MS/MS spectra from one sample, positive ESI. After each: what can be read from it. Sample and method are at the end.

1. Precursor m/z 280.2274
81.0705 (25) "C6H9+ loss of C11H21NO2"
90.9772 (49)
93.0703 (25) "C7H9+ loss of C10H21NO2"
95.0860 (100) "C7H11+ loss of C10H19NO2"
105.0701 (12) "C8H9+ loss of C9H21NO2"
107.0859 (30) "C8H11+ loss of C9H19NO2"
109.1017 (19) "C8H13+ loss of C9H17NO2"
112.1125 (20) "C7H14N+ loss of C10H16O2"
121.1014 (96) "C9H13+ loss of C8H17NO2"
133.1010 (13) "C10H13+ loss of C7H17NO2"
135.1170 (11) "C10H15+ loss of C7H15NO2"
139.1116 (10) "C9H15O+ loss of C8H15NO"
142.1226 (10) "C8H16NO+ loss of C9H14O"
147.1170 (27) "C11H15+ loss of C6H15NO2"
154.1225 (17) "C9H16NO+ loss of C8H14O"
161.1323 (11) "C12H17+ loss of C5H13NO2"
163.1482 (18) "C12H19+ loss of C5H11NO2"
203.1796 (76) "C15H23+ loss of C2H7NO2"
220.2061 (9) "C15H26N+ loss of C2H4O2"
238.2168 (14) "C15H28NO+ loss of C2H2O"
262.2161 (14) "C17H28NO+ loss of H2O"
280.2271 (13) "C17H30NO2+ (precursor)"
Best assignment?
The ion is C17H30NO2+. Estimated probability 0.99. Retention time: 365 s.

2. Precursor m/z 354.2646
77.0062 (11)
77.0097 (9)
109.1015 (11) "C8H13+"
137.0962 (14) "C9H13O+"
156.1383 (43) "C9H18NO+ loss of C11H18O3"
165.0907 (15) "C10H13O2+ loss of C10H23NO2"
178.1226 (9) "C11H16NO+ loss of C9H20O3"
182.1176 (87) "C10H16NO2+ loss of C10H20O2"
183.1012 (12) "C10H15O3+ loss of C10H21NO"
196.1336 (9) "C11H18NO2+ loss of C9H18O2"
200.1281 (100) "C10H18NO3+ loss of C10H18O"
206.1175 (9)
224.1280 (35) "C12H18NO3+ loss of C8H18O"
241.2287 (24)
242.1384 (53) "C12H20NO4+ loss of C8H16"
269.2220 (17)
294.2417 (14)
308.0195 (14)
308.0504 (15)
312.2529 (77) "C18H34NO3+ loss of C2H2O"
336.2595 (11)
354.2647 (58) "C20H36NO4+ (precursor)"
What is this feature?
The ion is C20H36NO4+. Estimated probability 1.00. Retention time: 402 s.

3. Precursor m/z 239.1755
77.0025 (1)
77.0064 (1)
90.9771 (4)
91.0545 (1)
93.0703 (1)
121.0650 (100) "C8H9O+ loss of C5H14N2O"
138.0913 (56) "C8H12NO+ loss of C5H11NO"
194.1175 (82) "C11H16NO2+ loss of C2H7N"
Identity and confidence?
Likely formula C13H19NO2 ([M+NH4]+, ion C13H23N2O2+). Class: Phenols. Estimated probability 0.87. Retention time: 201 s.
Structure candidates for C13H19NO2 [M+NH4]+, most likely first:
- CCC(C)C(=O)NCCc1ccc(O)cc1, p=13%
- C5:0 Tyramine, CCCCC(=O)NCCc1ccc(O)cc1, p=8%
- N-[2-(4-hydroxyphenyl)ethyl]-3-methylbutanamide, CC(C)CC(=O)NCCc1ccc(O)cc1, p=6%
- something else, p=73%

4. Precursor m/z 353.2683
80.9485 (3)
83.0861 (3)
90.9771 (3)
93.0703 (2)
97.1016 (2)
107.0859 (2)
121.1015 (2)
125.0235 (5) "C6H5O3+"
141.0541 (5) "C7H9O3+"
145.1009 (2)
153.0547 (12) "C8H9O3+"
181.0863 (2)
195.1017 (3)
209.1173 (6) "C12H17O3+ loss of C9H20O"
223.1328 (7) "C13H19O3+ loss of C8H18O"
237.1480 (9) "C14H21O3+ loss of C7H16O"
251.1641 (11) "C15H23O3+ loss of C6H14O"
265.1796 (12) "C16H25O3+ loss of C5H12O"
279.1957 (13) "C17H27O3+ loss of C4H10O"
293.2121 (5) "C18H29O3+ loss of C3H8O"
335.2579 (100) "C21H35O3+ loss of H2O"
353.2671 (12) "C21H37O4+ (precursor)"
Annotation?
Likely formula C21H36O4 ([M+H]+, ion C21H37O4+). Estimated probability 0.99. Retention time: 412 s.

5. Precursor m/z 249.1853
93.0703 (5) "C7H9+ loss of C9H16O2"
95.0860 (27) "C7H11+ loss of C9H14O2"
105.0703 (74) "C8H9+ loss of C8H16O2"
107.0857 (14) "C8H11+ loss of C8H14O2"
119.0858 (14) "C9H11+ loss of C7H14O2"
121.0650 (15) "C8H9O+ loss of C8H16O"
131.0857 (6) "C10H11+ loss of C6H14O2"
133.1012 (10) "C10H13+ loss of C6H12O2"
143.0857 (53)
145.1010 (8) "C11H13+ loss of C5H12O2"
147.1170 (4) "C11H15+ loss of C5H10O2"
157.1012 (46)
159.1168 (11) "C12H15+ loss of C4H10O2"
161.1323 (5) "C12H17+ loss of C4H8O2"
171.1167 (14) "C13H15+ loss of C3H10O2"
173.1325 (37) "C13H17+ loss of C3H8O2"
175.1483 (10) "C13H19+ loss of C3H6O2"
189.1633 (10) "C14H21+ loss of C2H4O2"
193.1227 (5) "C12H17O2+ loss of C4H8"
199.1482 (100) "C15H19+ loss of CH6O2"
217.1586 (66) "C15H21O+ loss of CH4O"
249.1849 (34) "C16H25O2+ (precursor)"
Identity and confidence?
The ion is C16H25O2+. Estimated probability 1.00. Retention time: 404 s.

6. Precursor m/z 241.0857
90.9771 (6)
100.9410 (1)
107.0860 (1)
109.1015 (1)
158.9644 (2)
195.0806 (4) "C14H11O+ loss of CH2O2"
198.0676 (21) "C13H10O2+•"
199.0753 (42) "C13H11O2+ loss of C2H2O"
200.2007 (2)
223.0752 (10) "C15H11O2+ loss of H2O"
226.0575 (1)
241.0858 (100) "C15H13O3+ (precursor)"
Which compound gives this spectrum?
Likely formula C15H12O3 ([M+H]+, ion C15H13O3+). Estimated probability 0.86. Retention time: 397 s.

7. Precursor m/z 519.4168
77.0095 (6)
77.0149 (5)
77.0201 (6)
77.0238 (6)
86.0970 (17)
128.1073 (21) "C7H14NO+"
145.1337 (79) "C7H17N2O+"
175.1480 (4) "C13H19+"
215.1792 (6) "C16H23+"
227.1755 (4) "C12H23N2O2+"
275.9208 (4)
308.0101 (4)
308.0544 (14)
308.0924 (11)
308.1199 (7)
321.2549 (4) "C19H33N2O2+ loss of C12H22O2"
339.2676 (9)
483.3940 (100) "C31H51N2O2+ loss of 2 H2O"
501.4056 (68) "C31H53N2O3+ loss of H2O"
What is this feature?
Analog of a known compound (CC(CCC(=O)N1CCNCC1)C1CCC2C3C(O)CC4CC(O)CCC4(C)C3CCC12C); mass difference +58.0419, +C3H6O. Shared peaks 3, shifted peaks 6. Formula C31H54N2O4, [M+H]+. Treat the relationship as a lead only. Retention time: 368 s.

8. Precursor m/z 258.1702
81.0705 (6) "C6H9+ loss of C7H15NO4"
93.0703 (6) "C7H9+ loss of C6H15NO4"
95.0860 (6) "C7H11+ loss of C6H13NO4"
97.0288 (4) "C5H5O2+ loss of C8H19NO2"
101.0235 (6) "C4H5O3+ loss of C9H19NO"
105.0704 (5) "C8H9+ loss of C5H15NO4"
107.0858 (5) "C8H11+ loss of C5H13NO4"
119.0855 (6) "C9H11+ loss of C4H13NO4"
123.0806 (5) "C8H11O+ loss of C5H13NO3"
123.1169 (12) "C9H15+ loss of C4H9NO4"
133.0647 (10) "C9H9O+ loss of C4H15NO3"
135.1168 (14) "C10H15+ loss of C3H9NO4"
145.1013 (15) "C11H13+ loss of C2H11NO4"
159.1171 (9) "C12H15+ loss of CH9NO4"
163.1117 (40) "C11H15O+ loss of C2H9NO3"
177.1274 (9) "C12H17O+ loss of CH7NO3"
181.1222 (23) "C11H17O2+ loss of C2H7NO2"
187.1117 (8) "C13H15O+ loss of H9NO3"
195.1378 (4) "C12H19O2+ loss of CH5NO2"
205.1224 (22) "C13H17O2+ loss of 2 H2O + NH3"
223.1327 (100) "C13H19O3+ loss of H2O + NH3"
241.1433 (22) "C13H21O4+ loss of NH3"
What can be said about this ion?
Likely formula C13H20O4 ([M+NH4]+, ion C13H24NO4+). Estimated probability 0.99. Retention time: 259 s.

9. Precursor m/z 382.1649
95.0496 (4)
105.0339 (100) "C7H5O+"
211.0754 (4) "C14H11O2+ loss of C8H13NO3"
215.0856 (1)
233.0960 (6) "C17H13O+ loss of C5H11NO4"
243.0800 (1)
259.0602 (2)
261.0908 (12) "C18H13O2+ loss of C4H11NO3"
263.0704 (3)
287.0700 (11) "C19H11O3+ loss of C3H13NO2"
293.1176 (3)
319.0963 (23) "C20H15O4+ loss of C2H9NO"
335.8624 (1)
337.1068 (43) "C20H17O5+ loss of C2H7N"
Best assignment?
Formula only (level 4): C22H23NO5, [M+H]+. Retention time: 328 s.

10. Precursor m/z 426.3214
81.0705 (10) "C6H9+"
83.0863 (6) "C6H11+"
95.0862 (21) "C7H11+"
109.1015 (17) "C8H13+"
121.1017 (5) "C9H13+"
123.1172 (8) "C9H15+"
125.0235 (6) "C6H5O3+"
135.1166 (5) "C10H15+"
141.0547 (45) "C7H9O3+"
149.1330 (5) "C11H17+"
153.0544 (17) "C8H9O3+"
205.1954 (5) "C15H25+"
223.1330 (4)
223.2056 (5) "C15H27O+"
241.2159 (100) "C15H29O2+ loss of C9H15NO3"
251.1652 (7) "C15H23O3+ loss of C9H21NO2"
265.1788 (5)
309.2055 (6) "C18H29O4+ loss of C6H15NO"
321.2417 (15) "C20H33O3+ loss of C4H11NO2"
345.2411 (7)
363.2527 (70) "C22H35O4+ loss of C2H9NO"
381.2635 (95) "C22H37O5+ loss of C2H7N"
Which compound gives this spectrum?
The ion is C24H44NO5+. Estimated probability 0.97. Retention time: 395 s.

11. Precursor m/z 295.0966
77.0115 (1)
77.0196 (1)
80.9482 (2)
90.9771 (28)
99.0445 (7) "C5H7O2+ loss of C13H8O2"
158.9639 (9)
165.0697 (1)
189.0698 (2)
191.0851 (4) "C15H11+ loss of C3H4O4"
197.0596 (82) "C13H9O2+ loss of C5H6O2"
218.0721 (2)
219.0803 (6) "C16H11O+ loss of C2H4O3"
221.0600 (5) "C15H9O2+ loss of C3H6O2"
225.9146 (1)
226.9512 (1)
235.0754 (7) "C16H11O2+ loss of C2H4O2"
245.0596 (25) "C17H9O2+ loss of CH6O2"
251.1066 (2)
253.0843 (2)
263.0702 (15) "C17H11O3+ loss of CH4O"
277.0856 (4) "C18H13O3+ loss of H2O"
295.0963 (100) "C18H15O4+ (precursor)"
Annotation?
The ion is C18H15O4+. Estimated probability 0.99. Retention time: 354 s.

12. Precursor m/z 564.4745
77.0012 (3)
77.0082 (5)
77.0142 (5) "C4HN2+"
77.0187 (6)
77.0223 (4)
86.0971 (16) "C5H12N+"
89.0602 (10)
128.1071 (19) "C7H14NO+"
133.0860 (4)
145.1337 (86) "C7H17N2O+"
159.1170 (3)
215.1793 (4) "C16H23+"
227.1758 (7) "C12H23N2O2+"
308.0264 (9)
308.0712 (11)
308.1007 (6)
321.2545 (9) "C19H33N2O2+"
339.2657 (9) "C19H35N2O3+"
364.0060 (3)
483.3947 (100) "C31H51N2O2+ loss of C2H11NO2"
501.4049 (81) "C31H53N2O3+ loss of C2H9NO"
519.4169 (28) "C31H55N2O4+ loss of C2H7N"
Which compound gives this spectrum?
Likely formula C33H58N2O4 ([M+NH4]+, ion C33H62N3O4+). Estimated probability 0.90. Retention time: 369 s.
Structure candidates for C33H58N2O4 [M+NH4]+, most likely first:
- CCCC(=O)NCCCCCNC(=O)CCC(C)C1CCC2C3CCC4CC(O)CCC4(C)C3CC(O)C12C (in silico), p=15%
- something else, p=85%

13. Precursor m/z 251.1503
81.0453 (11) "C4H5N2+ loss of C8H14N2O2"
86.0970 (1)
87.0446 (1)
98.9846 (4)
102.0917 (3) "C5H12NO+ loss of C7H7N3O"
110.0715 (5) "C5H8N3+ loss of C7H11NO2"
112.0760 (1)
122.0714 (18) "C6H8N3+ loss of C6H11NO2"
123.0793 (10) "C6H9N3+•"
124.0871 (12) "C6H10N3+ loss of C6H9NO2"
149.0941 (1)
166.0609 (2) "C7H8N3O2+ loss of C5H11N"
178.1335 (3) "C10H16N3+ loss of C2H3NO2"
180.1130 (1)
183.9117 (1)
188.1187 (1)
206.1286 (3) "C11H16N3O+ loss of CH3NO"
223.1553 (41) "C11H19N4O+ loss of CO"
229.9175 (1)
234.1245 (1)
247.2435 (1)
251.1502 (100) "C12H19N4O2+ (precursor)"
Best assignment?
Best ion formula, uncertain: C12H19N4O2+. Estimated probability 0.51. Retention time: 47 s.

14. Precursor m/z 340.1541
77.0134 (7)
77.0172 (6)
77.0208 (5)
214.1222 (19) "C14H16NO+ loss of C6H6O3"
224.1071 (9) "C15H14NO+ loss of C5H8O3"
233.9436 (3)
242.1173 (30) "C15H16NO2+ loss of C5H6O2"
264.1380 (46) "C18H18NO+ loss of C2H4O3"
268.0963 (20) "C16H14NO3+ loss of C4H8O"
294.1126 (5) "C18H16NO3+ loss of C2H6O"
296.1647 (17) "C19H22NO2+ loss of CO2"
298.1437 (100) "C18H20NO3+ loss of C2H2O"
298.1783 (5)
308.0336 (4)
308.0641 (9)
308.0943 (6)
308.1246 (14)
322.1435 (86) "C20H20NO3+ loss of H2O"
340.1541 (70) "C20H22NO4+ (precursor)"
Best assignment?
The ion is C20H22NO4+. Estimated probability 0.91. Retention time: 378 s.

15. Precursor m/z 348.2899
81.0705 (44) "C6H9+"
83.0861 (12) "C6H11+"
93.0703 (42) "C7H9+"
95.0860 (100) "C7H11+"
105.0701 (17) "C8H9+"
107.0859 (37) "C8H11+"
109.1014 (27) "C8H13+"
119.0858 (16) "C9H11+"
121.1014 (70) "C9H13+"
133.1013 (24) "C10H13+"
135.1165 (29) "C10H15+"
142.1226 (20) "C8H16NO+"
147.1169 (16) "C11H15+"
149.1322 (28) "C11H17+ loss of C11H21NO2"
154.1227 (12) "C9H16NO+ loss of C13H22O"
161.1325 (20) "C12H17+ loss of C10H21NO2"
163.1481 (60) "C12H19+ loss of C10H19NO2"
175.1484 (14) "C13H19+ loss of C9H19NO2"
189.1638 (33) "C14H21+ loss of C8H17NO2"
271.2419 (15) "C20H31+ loss of C2H7NO2"
288.2684 (16) "C20H34N+ loss of C2H4O2"
307.1570 (16)
Best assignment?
The ion is C22H38NO2+. Estimated probability 0.99. Retention time: 398 s.

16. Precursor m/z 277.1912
75.1006 (7)
77.0209 (4)
77.0254 (4)
77.0290 (3)
84.9603 (7)
86.0969 (59) "C5H12N+ loss of C11H13NO2"
90.9774 (6)
105.0704 (15) "C8H9+ loss of C8H16N2O2"
128.1071 (49) "C7H14NO+ loss of C9H11NO"
133.0651 (4)
145.1335 (100) "C7H17N2O+ loss of C9H8O"
195.8756 (2)
197.8909 (7)
212.9464 (7)
215.9028 (3)
218.1538 (11) "C14H20NO+ loss of C2H5NO"
230.9581 (7)
235.1807 (12) "C14H23N2O+ loss of C2H2O"
235.9030 (3)
253.8802 (11)
259.1802 (3)
277.1912 (45) "C16H25N2O2+ (precursor)"
What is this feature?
Likely formula C16H24N2O2 ([M+H]+, ion C16H25N2O2+). Estimated probability 0.93. Retention time: 259 s.
Structure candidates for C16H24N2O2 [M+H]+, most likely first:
- CC(=O)NCCCCCNC(=O)CCc1ccccc1 (in silico), p=21%
- something else, p=79%

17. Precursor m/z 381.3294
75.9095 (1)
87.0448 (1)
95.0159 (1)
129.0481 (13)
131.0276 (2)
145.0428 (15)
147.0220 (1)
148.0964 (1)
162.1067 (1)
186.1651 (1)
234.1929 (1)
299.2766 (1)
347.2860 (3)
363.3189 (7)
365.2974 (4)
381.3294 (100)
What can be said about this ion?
No annotation. Retention time: 382 s.

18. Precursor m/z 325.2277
148.0755 (2) "C9H10NO+ loss of C12H19N"
172.1158 (1)
176.1070 (33) "C11H14NO+ loss of C10H15N"
281.1648 (39) "C18H21N2O+ loss of C3H8"
296.1883 (17) "C19H24N2O+•"
297.1973 (1)
325.2274 (100) "C21H29N2O+ (precursor)"
Which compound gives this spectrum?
The ion is C21H29N2O+. Estimated probability 1.00. Retention time: 404 s.

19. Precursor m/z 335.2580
81.0703 (2) "C6H9+"
83.0861 (4) "C6H11+"
93.0704 (2) "C7H9+"
95.0861 (2) "C7H11+"
97.1016 (2) "C7H13+"
109.1013 (1) "C8H13+"
121.1013 (1) "C9H13+"
125.0235 (5) "C6H5O3+"
125.0599 (2) "C7H9O2+"
141.0546 (9) "C7H9O3+ loss of C14H26"
145.1011 (2) "C11H13+ loss of C10H22O3"
153.0546 (13) "C8H9O3+ loss of C13H26"
181.0858 (3) "C10H13O3+ loss of C11H22"
195.1015 (4) "C11H15O3+ loss of C10H20"
209.1171 (7) "C12H17O3+ loss of C9H18"
223.1327 (9) "C13H19O3+ loss of C8H16"
237.1482 (11) "C14H21O3+ loss of C7H14"
251.1637 (13) "C15H23O3+ loss of C6H12"
265.1797 (18) "C16H25O3+ loss of C5H10"
279.1953 (19) "C17H27O3+ loss of C4H8"
293.2108 (6) "C18H29O3+ loss of C3H6"
335.2579 (100) "C21H35O3+ (precursor)"
Annotation?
The ion is C21H35O3+. Estimated probability 0.96. Retention time: 410 s.

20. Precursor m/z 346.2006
77.0168 (6)
90.9772 (35)
93.0704 (11) "C7H9+"
98.9847 (41)
111.0446 (6) "C6H7O2+"
121.0650 (100) "C8H9O+"
121.1014 (17) "C9H13+"
131.0856 (13) "C10H11+"
138.0913 (29) "C8H12NO+"
149.0962 (35) "C10H13O+ loss of C10H15NO3"
167.1067 (23) "C10H15O2+ loss of C10H13NO2"
174.9919 (7)
180.1019 (69) "C10H14NO2+ loss of C10H14O2"
236.9070 (6)
258.8845 (7)
269.1524 (12)
304.1900 (6)
308.0482 (9)
308.0777 (8)
308.1071 (5)
328.1907 (40) "C20H26NO3+ loss of H2O"
346.2021 (19) "C20H28NO4+ (precursor)"
Which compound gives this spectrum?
The ion is C20H28NO4+. Estimated probability 0.94. Retention time: 382 s.

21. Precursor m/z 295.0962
80.9483 (1)
90.9771 (17)
101.0237 (16) "C4H5O3+ loss of C14H10O"
119.0342 (1)
158.9641 (5)
165.0700 (4) "C13H9+ loss of C5H6O4"
167.0856 (1)
177.0693 (3) "C14H9+ loss of C4H6O4"
189.0697 (1)
193.0655 (1)
195.0804 (34) "C14H11O+ loss of C4H4O3"
209.0965 (1)
211.0752 (6) "C14H11O2+ loss of C4H4O2"
218.0733 (1)
221.0596 (20) "C15H9O2+ loss of C3H6O2"
226.9507 (1)
235.0758 (3) "C16H11O2+ loss of C2H4O2"
245.0596 (21) "C17H9O2+ loss of CH6O2"
253.0857 (2) "C16H13O3+ loss of C2H2O"
263.0709 (2) "C17H11O3+ loss of CH4O"
277.0868 (2) "C18H13O3+ loss of H2O"
295.0963 (100) "C18H15O4+ (precursor)"
Identity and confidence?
Likely formula C18H14O4 ([M+H]+, ion C18H15O4+). Estimated probability 0.92. Retention time: 329 s.

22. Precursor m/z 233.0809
99.0444 (2) "C5H7O2+ loss of C8H6O2"
107.0494 (27) "C7H7O+ loss of C6H6O3"
111.0443 (6) "C6H7O2+ loss of C7H6O2"
117.0702 (1) "C9H9+ loss of C4H4O4"
121.0284 (2) "C7H5O2+ loss of C6H8O2"
125.0234 (16) "C6H5O3+ loss of C7H8O"
131.0491 (2) "C9H7O+ loss of C4H6O3"
145.0647 (6) "C10H9O+ loss of C3H4O3"
147.0440 (1)
157.0649 (1)
173.0597 (4) "C11H9O2+ loss of C2H4O2"
174.0371 (1)
174.0677 (1)
187.0753 (1) "C12H11O2+ loss of CH2O2"
189.0911 (1)
201.0548 (1)
205.0860 (4) "C12H13O3+ loss of CO"
233.0807 (100) "C13H13O4+ (precursor)"
Annotation?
The ion is C13H13O4+. Estimated probability 1.00. Retention time: 281 s.

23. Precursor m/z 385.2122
77.0134 (2)
77.0174 (3)
127.8574 (1)
151.0423 (1)
157.0045 (2)
183.1033 (2)
207.9799 (1)
214.1223 (5) "C14H16NO+ loss of C8H13NO3"
224.1072 (2)
242.1175 (15) "C15H16NO2+ loss of C7H13NO2"
264.1381 (34) "C18H18NO+ loss of C4H11NO3"
268.0968 (13) "C16H14NO3+ loss of C6H15NO"
294.1115 (3)
296.1641 (20) "C19H22NO2+ loss of C3H7NO2"
298.1437 (54) "C18H20NO3+ loss of C4H9NO"
308.0491 (4)
308.0814 (4)
308.1290 (11) "C19H18NO3+ loss of C3H11NO"
322.1436 (47) "C20H20NO3+ loss of C2H9NO"
340.1543 (100) "C20H22NO4+ loss of C2H7N"
What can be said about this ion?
The ion is C22H29N2O4+. Estimated probability 0.97. Retention time: 379 s.

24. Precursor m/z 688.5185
85.1018 (18) "C6H13+"
87.0444 (7) "C4H7O2+"
89.0603 (100) "C4H9O2+"
97.1015 (4) "C7H13+"
105.0703 (11) "C8H9+"
117.0910 (9) "C6H13O2+"
133.0861 (40) "C6H13O3+"
177.1125 (17) "C8H17O4+"
199.2148 (5)
213.2198 (4)
257.2475 (7) "C16H33O2+"
408.2069 (6)
553.0617 (5)
671.4920 (6)
Which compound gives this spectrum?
Likely formula C34H70O12 ([M+NH4]+, ion C34H74NO12+). Class: Organooxygen compounds. Estimated probability 0.97. Retention time: 416 s.
Structure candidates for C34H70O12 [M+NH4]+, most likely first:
- CCCCCCCCCCCCOCCOCCOCCOCCOCCOCCOCCOCCOCCOCCOCCO, p=46%
- CCCCCCCCCCOCC(C)OCC(C)OCCOCCOCCOCCOCCOCCOCCOCCOCCO (in silico), p=6%
- something else, p=48%

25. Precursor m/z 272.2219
77.0267 (8)
77.0303 (7)
81.0706 (7) "C6H9+ loss of C9H21NO3"
93.0707 (12) "C7H9+ loss of C8H21NO3"
95.0863 (15) "C7H11+ loss of C8H19NO3"
107.0862 (18) "C8H11+ loss of C7H19NO3"
109.1020 (8) "C8H13+ loss of C7H17NO3"
121.1018 (11) "C9H13+ loss of C6H17NO3"
123.1173 (11) "C9H15+ loss of C6H15NO3"
133.1012 (7) "C10H13+ loss of C5H17NO3"
139.0764 (8) "C8H11O2+ loss of C7H19NO"
145.1015 (7) "C11H13+ loss of C4H17NO3"
149.1330 (20) "C11H17+ loss of C4H13NO3"
153.0920 (6)
161.1327 (20) "C12H17+ loss of C3H13NO3"
163.1478 (30) "C12H19+ loss of C3H11NO3"
173.1332 (11) "C13H17+ loss of C2H13NO3"
191.1433 (40) "C13H19O+ loss of C2H11NO2"
201.1645 (7) "C15H21+ loss of H9NO3"
209.1536 (100) "C13H21O2+ loss of C2H9NO"
237.1837 (7)
272.2224 (19) "C15H30NO3+ (precursor)"
What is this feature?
Likely formula C15H26O3 ([M+NH4]+, ion C15H30NO3+). Estimated probability 0.95. Retention time: 314 s.

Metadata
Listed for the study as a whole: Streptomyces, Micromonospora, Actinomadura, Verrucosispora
MS platform: Q Exactive
Medium: medium A1
Time: 7 days
Extract: ethyl acetate
Method: Q Exactive, C18, positive mode
Material: bacterial culture crude extract
Strain: PTE-050
Project: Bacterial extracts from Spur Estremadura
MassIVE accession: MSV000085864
